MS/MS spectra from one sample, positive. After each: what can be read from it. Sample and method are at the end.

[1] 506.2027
Masse 119.050 Int. 5 [C8H7O+]
Masse 121.065 Int. 13 [C8H9O+]
Masse 122.065 Int. 3
Masse 134.064 Int. 3
Masse 136.077 Int. 2
Masse 138.091 Int. 13 [C8H12NO+]
Masse 139.094 Int. 5
Masse 147.042 Int. 10
Masse 175.039 Int. 28 [C10H7O3+]
Masse 179.073 Int. 3
Masse 207.065 Int. 100 [C11H11O4+]
Masse 208.067 Int. 25
Masse 351.107 Int. 6 [C17H19O8+]
Masse 369.119 Int. 5 [C17H21O9+]
Masse 372.164 Int. 3
Masse 380.054 Int. 2
Masse 418.031 Int. 3
Masse 426.839 Int. 3
Masse 442.172 Int. 2
Masse 460.210 Int. 3
Masse 488.195 Int. 4 [C25H30NO9+]
Masse 506.201 Int. 26 [precursor]
ID: C25H32NO10+; most likely C25H31NO10 as [M+H]+. No structure assigned. Retention 140 s.
Possible structures for C25H31NO10 [M+H]+ (probability): 0.19 COc1cc(C=CC(=O)OCC2OC(Oc3ccc(CCN)cc3)C(O)C(O)C2O)cc(OC)c1O (in silico); 0.81 not listed

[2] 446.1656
Masse 97.027 Int. 3
Masse 109.026 Int. 4
Masse 121.064 Int. 4
Masse 133.051 Int. 10
Masse 134.039 Int. 3
Masse 134.060 Int. 43 [C8H8NO+]
Masse 135.061 Int. 5
Masse 152.070 Int. 100 [C8H10NO2+]
Masse 153.076 Int. 7
Masse 284.112 Int. 5 [C13H18NO6+]
Masse 295.097 Int. 4
Masse 299.116 Int. 6
Masse 301.129 Int. 3
Masse 314.122 Int. 5 [C14H20NO7+]
Masse 317.129 Int. 5
Masse 341.122 Int. 3
Masse 359.140 Int. 4
Masse 429.164 Int. 6
Masse 443.158 Int. 8
Masse 443.661 Int. 3
Masse 444.170 Int. 15
Masse 446.165 Int. 4 [precursor]
ID: C19H28NO11+; most likely C19H27NO11 as [M+H]+. No structure assigned. Retention 142 s.
Possible structures for C19H27NO11 [M+H]+ (probability): 0.07 Lucuminamide, NC(=O)C(OC1OC(COC2OCC(O)C(O)C2O)C(O)C(O)C1O)c1ccccc1; 0.05 CNc1ccccc1C(=O)OC1OC(COC2OCC(O)C(O)C2O)C(O)C(O)C1O (in silico); 0.03 CNc1ccccc1C(=O)OC1OC(COC2OCC(O)(CO)C2O)C(O)C(O)C1O (in silico); 0.85 not listed

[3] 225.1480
Masse 93.071 Int. 7 [C7H9+]
Masse 95.089 Int. 9
Masse 109.102 Int. 7 [C8H13+]
Masse 113.964 Int. 7
Masse 123.081 Int. 10 [C8H11O+]
Masse 135.117 Int. 25 [C10H15+]
Masse 141.955 Int. 15
Masse 151.149 Int. 6 [C11H19+]
Masse 155.972 Int. 6
Masse 159.969 Int. 11
Masse 161.133 Int. 20 [C12H17+]
Masse 178.057 Int. 10
Masse 179.142 Int. 55 [C12H19O+]
Masse 180.145 Int. 12
Masse 181.112 Int. 9
Masse 184.970 Int. 41
Masse 189.122 Int. 19
Masse 191.079 Int. 7
Masse 202.948 Int. 6
Masse 207.136 Int. 100 [C13H19O2+]
Masse 208.139 Int. 17
Masse 225.148 Int. 54 [precursor]
ID: Ion formula C13H21O3+; adduct and structure open. Retention 143 s.

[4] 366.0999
Masse 175.039 Int. 14 [C10H7O3+]
Masse 176.044 Int. 3
Masse 181.209 Int. 3
Masse 187.039 Int. 8 [C11H7O3+]
Masse 203.070 Int. 100 [C12H11O3+]
Masse 206.081 Int. 3
Masse 207.048 Int. 3
Masse 229.069 Int. 3
Masse 237.029 Int. 8
Masse 245.082 Int. 26
Masse 246.078 Int. 3
Masse 253.317 Int. 3
Masse 254.988 Int. 6
Masse 273.004 Int. 3
Masse 283.047 Int. 3
Masse 283.082 Int. 4
Masse 301.017 Int. 3
Masse 311.901 Int. 3
Masse 315.874 Int. 3
Masse 334.085 Int. 4
Masse 346.287 Int. 4
Masse 366.098 Int. 56 [precursor]
ID: Ion formula C17H20NO6S+; adduct and structure open. Likely class: Coumarins and derivatives. Retention 151 s.

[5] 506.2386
Masse 95.013 Int. 7 [C5H3O2+]
Masse 95.049 Int. 9 [C6H7O+]
Masse 97.028 Int. 8 [C5H5O2+]
Masse 121.066 Int. 7
Masse 133.067 Int. 8
Masse 159.118 Int. 9 [C12H15+]
Masse 161.060 Int. 49 [C10H9O2+]
Masse 171.081 Int. 7 [C12H11O+]
Masse 175.148 Int. 7 [C13H19+]
Masse 187.074 Int. 10 [C12H11O2+]
Masse 187.107 Int. 9
Masse 331.140 Int. 7 [C15H23O8+]
Masse 375.177 Int. 41 [C21H27O6+]
Masse 376.183 Int. 16
Masse 425.200 Int. 52
Masse 426.191 Int. 19 [C24H28NO6+]
Masse 427.211 Int. 21 [C25H31O6+]
Masse 467.208 Int. 8
Masse 471.201 Int. 100 [C26H31O8+]
Masse 472.209 Int. 14
Masse 489.213 Int. 10 [C26H33O9+]
Masse 506.239 Int. 7 [precursor]
ID: Ion formula C26H36NO9+; adduct and structure open. Retention 159 s.

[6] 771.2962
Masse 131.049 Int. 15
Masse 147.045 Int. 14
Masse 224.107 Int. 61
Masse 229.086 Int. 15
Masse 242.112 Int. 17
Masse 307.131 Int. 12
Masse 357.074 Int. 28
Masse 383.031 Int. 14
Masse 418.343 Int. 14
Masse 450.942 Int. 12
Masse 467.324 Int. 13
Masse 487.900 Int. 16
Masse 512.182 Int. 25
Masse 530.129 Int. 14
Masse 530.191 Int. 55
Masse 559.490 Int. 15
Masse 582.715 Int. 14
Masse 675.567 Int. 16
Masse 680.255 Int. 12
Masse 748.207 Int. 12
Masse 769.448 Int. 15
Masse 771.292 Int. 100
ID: Not annotated. Retention 164 s.

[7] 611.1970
Masse 85.027 Int. 11 [C4H5O2+]
Masse 129.054 Int. 12 [C6H9O3+]
Masse 147.065 Int. 9 [C6H11O4+]
Masse 153.019 Int. 9 [C7H5O4+]
Masse 177.053 Int. 7
Masse 195.027 Int. 6 [C9H7O5+]
Masse 207.065 Int. 5 [C11H11O4+]
Masse 217.090 Int. 2
Masse 243.104 Int. 3
Masse 263.055 Int. 5 [C13H11O6+]
Masse 301.071 Int. 11 [C16H13O6+]
Masse 303.085 Int. 100 [C16H15O6+]
Masse 304.088 Int. 14
Masse 337.105 Int. 3
Masse 345.090 Int. 3
Masse 346.094 Int. 2
Masse 369.097 Int. 5 [C20H17O7+]
Masse 431.128 Int. 4
Masse 449.142 Int. 9 [C22H25O10+]
Masse 450.138 Int. 3
Masse 465.138 Int. 17 [C22H25O11+]
Masse 466.140 Int. 4
ID: [M+H]+ of C28H34O15: Neohesperidin, COc1ccc(C2CC(=O)c3c(O)cc(OC4OC(CO)C(O)C(O)C4OC4OC(C)C(O)C(O)C4O)cc3O2)cc1O, or an isomer much like it. Likely class: Flavonoids. Retention 170 s.
Possible structures for C28H34O15 [M+H]+ (probability): 0.30 Hesperidin, COc1ccc(C2CC(=O)c3c(O)cc(OC4OC(COC5OC(C)C(O)C(O)C5O)C(O)C(O)C4O)cc3O2)cc1O; 0.15 Neohesperidin, COc1ccc(C2CC(=O)c3c(O)cc(OC4OC(CO)C(O)C(O)C4OC4OC(C)C(O)C(O)C4O)cc3O2)cc1O; 0.55 not listed

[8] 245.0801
Masse 143.090 Int. 4
Masse 145.077 Int. 5
Masse 147.043 Int. 5 [C9H7O2+]
Masse 156.095 Int. 4
Masse 159.045 Int. 4 [C10H7O2+]
Masse 173.051 Int. 5
Masse 175.039 Int. 39 [C10H7O3+]
Masse 176.032 Int. 6
Masse 179.022 Int. 4
Masse 181.013 Int. 4
Masse 181.062 Int. 8
Masse 182.039 Int. 4
Masse 184.053 Int. 5
Masse 185.062 Int. 4
Masse 189.056 Int. 8 [C11H9O3+]
Masse 201.057 Int. 6
Masse 202.015 Int. 4
Masse 203.071 Int. 13 [C12H11O3+]
Masse 204.091 Int. 4
Masse 227.069 Int. 37 [C14H11O3+]
Masse 239.144 Int. 6
Masse 245.081 Int. 100 [precursor]
ID: Ion formula C14H13O4+; adduct and structure open. Retention 200 s.

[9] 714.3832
Masse 127.077 Int. 4
Masse 169.134 Int. 36 [C9H17N2O+]
Masse 170.135 Int. 5
Masse 197.127 Int. 14
Masse 198.132 Int. 5
Masse 238.119 Int. 6 [C11H16N3O3+]
Masse 322.136 Int. 6
Masse 360.190 Int. 6
Masse 417.214 Int. 6
Masse 419.194 Int. 4
Masse 446.248 Int. 4
Masse 500.250 Int. 9
Masse 518.261 Int. 15
Masse 519.269 Int. 5
Masse 587.329 Int. 4
Masse 597.311 Int. 6
Masse 615.316 Int. 5 [C30H43N6O8+]
Masse 616.308 Int. 6
Masse 686.381 Int. 6
Masse 696.371 Int. 10 [C35H50N7O8+]
Masse 697.378 Int. 4
Masse 714.381 Int. 100 [precursor]
ID: C35H52N7O9+; most likely C35H51N7O9 as [M+H]+. No structure assigned. Likely class: Carboxylic acids and derivatives. Retention 215 s.
Possible structures for C35H51N7O9 [M+H]+ (probability): 0.21 CC(C)C1NC(=O)C2CCCN2C(=O)C(C(C)C)NC(=O)C2CCCN2C(=O)C(C(C)O)NC(=O)CNC(=O)C(Cc2ccc(O)cc2)NC1=O (in silico); 0.79 not listed

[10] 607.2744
Masse 157.101 Int. 17 [C12H13+]
Masse 169.100 Int. 15 [C13H13+]
Masse 339.194 Int. 25 [C22H27O3+]
Masse 355.188 Int. 30 [C22H27O4+]
Masse 377.211 Int. 21 [C25H29O3+]
Masse 381.203 Int. 22 [C24H29O4+]
Masse 399.216 Int. 23 [C24H31O5+]
Masse 405.206 Int. 34
Masse 407.230 Int. 19 [C19H35O9+]
Masse 423.217 Int. 39 [C26H31O5+]
Masse 424.223 Int. 17
Masse 425.236 Int. 15
Masse 433.222 Int. 17 [C24H33O7+]
Masse 441.228 Int. 42 [C26H33O6+]
Masse 442.224 Int. 21
Masse 451.215 Int. 36 [C20H35O11+]
Masse 459.234 Int. 17 [C26H35O7+]
Masse 469.222 Int. 100 [C27H33O7+]
Masse 470.225 Int. 38
Masse 487.232 Int. 93 [C27H35O8+]
Masse 488.232 Int. 36
Masse 547.257 Int. 58 [C29H39O10+]
ID: C31H43O12+; most likely C31H42O12 as [M+H]+. No structure assigned. Retention 227 s.

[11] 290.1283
Masse 117.057 Int. 1
Masse 130.065 Int. 22 [C9H8N+]
Masse 131.069 Int. 1
Masse 132.045 Int. 1 [C8H6NO+]
Masse 144.045 Int. 1
Masse 144.079 Int. 1
Masse 161.070 Int. 3 [C9H9N2O+]
Masse 173.069 Int. 1
Masse 197.072 Int. 1
Masse 198.079 Int. 2
Masse 206.095 Int. 1 [C15H12N+]
Masse 217.087 Int. 1
Masse 232.098 Int. 1
Masse 233.107 Int. 18 [C16H13N2+]
Masse 234.110 Int. 3
Masse 247.086 Int. 1 [C16H11N2O+]
Masse 262.137 Int. 1
Masse 275.104 Int. 1
Masse 290.128 Int. 100 [precursor]
ID: C18H16N3O+; most likely C18H15N3O as [M+H]+. No structure assigned. Retention 228 s.

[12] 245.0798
Masse 129.065 Int. 3
Masse 137.023 Int. 2 [C7H5O3+]
Masse 143.087 Int. 5
Masse 159.043 Int. 3 [C10H7O2+]
Masse 171.081 Int. 8 [C12H11O+]
Masse 175.037 Int. 5
Masse 184.039 Int. 2
Masse 187.039 Int. 6 [C11H7O3+]
Masse 189.053 Int. 3 [C11H9O3+]
Masse 189.092 Int. 3 [C12H13O2+]
Masse 191.034 Int. 17 [C10H7O4+]
Masse 200.072 Int. 3
Masse 202.058 Int. 2
Masse 202.999 Int. 3
Masse 203.034 Int. 7 [C11H7O4+]
Masse 203.069 Int. 8 [C12H11O3+]
Masse 212.049 Int. 2
Masse 213.058 Int. 3
Masse 217.087 Int. 4 [C13H13O3+]
Masse 227.071 Int. 4 [C14H11O3+]
Masse 230.049 Int. 3
Masse 245.079 Int. 100 [precursor]
ID: Best ion formula, uncertain: C14H13O4+. Retention 229 s.

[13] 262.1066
Masse 184.053 Int. 4
Masse 203.069 Int. 29 [C12H11O3+]
Masse 204.075 Int. 4
Masse 212.044 Int. 6
Masse 227.071 Int. 8 [C14H11O3+]
Masse 230.058 Int. 6
Masse 245.081 Int. 100 [C14H13O4+]
Masse 246.083 Int. 16
ID: Ion formula C14H16NO4+; adduct and structure open. Retention 231 s.

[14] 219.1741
Masse 105.035 Int. 10 [C7H5O+]
Masse 119.081 Int. 11
Masse 123.117 Int. 23 [C9H15+]
Masse 131.084 Int. 12 [C10H11+]
Masse 131.975 Int. 10
Masse 135.117 Int. 11 [C10H15+]
Masse 137.095 Int. 9 [C9H13O+]
Masse 144.094 Int. 8
Masse 147.115 Int. 12 [C11H15+]
Masse 159.116 Int. 39 [C12H15+]
Masse 161.133 Int. 15 [C12H17+]
Masse 173.132 Int. 11 [C13H17+]
Masse 175.145 Int. 10
Masse 177.129 Int. 11 [C12H17O+]
Masse 184.037 Int. 28
Masse 189.051 Int. 8
Masse 191.187 Int. 9
Masse 195.061 Int. 10
Masse 201.165 Int. 54 [C15H21+]
Masse 202.171 Int. 9
Masse 208.055 Int. 23
Masse 219.174 Int. 100 [precursor]
ID: Ion formula C15H23O+; adduct and structure open. Retention 238 s.

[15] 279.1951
Masse 94.077 Int. 4
Masse 95.085 Int. 5 [C7H11+]
Masse 119.086 Int. 10 [C9H11+]
Masse 121.096 Int. 6
Masse 123.116 Int. 10 [C9H15+]
Masse 131.089 Int. 5
Masse 135.119 Int. 5
Masse 145.101 Int. 7 [C11H13+]
Masse 147.118 Int. 6 [C11H15+]
Masse 159.115 Int. 28
Masse 175.145 Int. 5
Masse 178.138 Int. 5
Masse 192.040 Int. 5
Masse 201.163 Int. 27 [C15H21+]
Masse 202.166 Int. 5
Masse 202.949 Int. 5
Masse 211.078 Int. 7
Masse 219.175 Int. 100 [C15H23O+]
Masse 220.053 Int. 5
Masse 220.181 Int. 15
Masse 253.078 Int. 4
Masse 261.110 Int. 4
ID: Ion formula C17H27O3+; adduct and structure open. Retention 238 s.

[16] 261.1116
Masse 131.049 Int. 16 [C9H7O+]
Masse 142.980 Int. 6
Masse 159.045 Int. 9 [C10H7O2+]
Masse 161.059 Int. 8 [C10H9O2+]
Masse 173.061 Int. 7 [C11H9O2+]
Masse 175.037 Int. 7 [C10H7O3+]
Masse 189.052 Int. 90
Masse 190.058 Int. 10
Masse 200.085 Int. 6
Masse 201.053 Int. 19 [C12H9O3+]
Masse 203.070 Int. 6 [C12H11O3+]
Masse 205.045 Int. 11
Masse 213.059 Int. 7
Masse 217.034 Int. 7
Masse 226.883 Int. 7
Masse 229.051 Int. 7
Masse 230.940 Int. 6
Masse 231.101 Int. 24 [C14H15O3+]
Masse 243.101 Int. 100 [C15H15O3+]
Masse 250.083 Int. 6
Masse 259.097 Int. 5
Masse 261.111 Int. 88 [precursor]
ID: C15H17O4+; most likely C15H16O4 as [M+H]+. No structure assigned. Likely class: Coumarins and derivatives. Retention 242 s.

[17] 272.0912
Masse 105.035 Int. 2
Masse 122.059 Int. 4 [C7H8NO+]
Masse 183.069 Int. 4
Masse 196.037 Int. 2
Masse 214.051 Int. 8 [C12H8NO3+]
Masse 228.063 Int. 2
Masse 229.069 Int. 3
Masse 242.044 Int. 7 [C13H8NO4+]
Masse 257.068 Int. 69
Masse 258.070 Int. 8
Masse 272.091 Int. 100 [precursor]
ID: C15H14NO4+; most likely C15H13NO4 as [M+H]+. No structure assigned. Retention 263 s.

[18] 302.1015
Masse 142.068 Int. 3
Masse 187.032 Int. 3
Masse 194.907 Int. 3
Masse 198.058 Int. 13
Masse 214.050 Int. 3 [C12H8NO3+]
Masse 241.075 Int. 25
Masse 243.055 Int. 3
Masse 244.064 Int. 4
Masse 248.939 Int. 7
Masse 257.940 Int. 3
Masse 258.076 Int. 7 [C14H12NO4+]
Masse 267.955 Int. 4
Masse 269.067 Int. 19
Masse 270.075 Int. 10 [C15H12NO4+]
Masse 272.057 Int. 13 [C14H10NO5+]
Masse 287.079 Int. 33
Masse 288.082 Int. 12
Masse 289.058 Int. 4
Masse 289.088 Int. 3
Masse 300.083 Int. 4
Masse 300.272 Int. 7
Masse 302.101 Int. 100 [precursor]
ID: Ion formula C16H16NO5+; adduct and structure open. Likely class: Quinolines and derivatives. Retention 263 s.
Possible structures for C16H15NO5 [M+H]+ (probability): 0.10 Citrusinine I, COc1cc(O)c2c(=O)c3cccc(O)c3n(C)c2c1OC; 0.06 1,5-dihydroxy-2,3-dimethoxy-10-methyl-9-acridone, COc1cc2c(c(O)c1OC)c(=O)c1cccc(O)c1n2C; 0.05 3-hydroxy-1,5,6-trimethoxy-10H-acridin-9-one, COc1ccc2c(=O)c3c(OC)cc(O)cc3[nH]c2c1OC; 0.79 not listed

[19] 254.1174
Masse 77.039 Int. 2
Masse 105.033 Int. 100 [C7H5O+]
Masse 106.035 Int. 3
Masse 254.117 Int. 95 [precursor]
ID: Ion formula C16H16NO2+; adduct and structure open. Retention 268 s.

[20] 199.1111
Masse 107.048 Int. 2 [C7H7O+]
Masse 128.062 Int. 4
Masse 129.070 Int. 7 [C10H9+]
Masse 131.048 Int. 2 [C9H7O+]
Masse 141.068 Int. 2 [C11H9+]
Masse 143.085 Int. 3 [C11H11+]
Masse 144.055 Int. 2
Masse 145.065 Int. 3 [C10H9O+]
Masse 155.059 Int. 1
Masse 157.064 Int. 20 [C11H9O+]
Masse 158.070 Int. 5
Masse 165.068 Int. 2
Masse 166.077 Int. 2
Masse 169.065 Int. 4 [C12H9O+]
Masse 170.071 Int. 3
Masse 171.079 Int. 12 [C12H11O+]
Masse 171.118 Int. 4 [C13H15+]
Masse 174.972 Int. 1
Masse 181.102 Int. 2 [C14H13+]
Masse 183.080 Int. 1 [C13H11O+]
Masse 184.088 Int. 11
Masse 199.111 Int. 100 [precursor]
ID: Ion formula C14H15O+; adduct and structure open. Retention 277 s.

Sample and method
Source: Citrus sinensis
MS platform: maXis 4G
Preparation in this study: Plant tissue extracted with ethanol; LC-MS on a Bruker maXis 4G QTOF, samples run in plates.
Material: Roots
Genotype: rootstock: Sour Orange
Strain: Parson Brown
Hlb disease rating: 3.5
Health: Sick
Project: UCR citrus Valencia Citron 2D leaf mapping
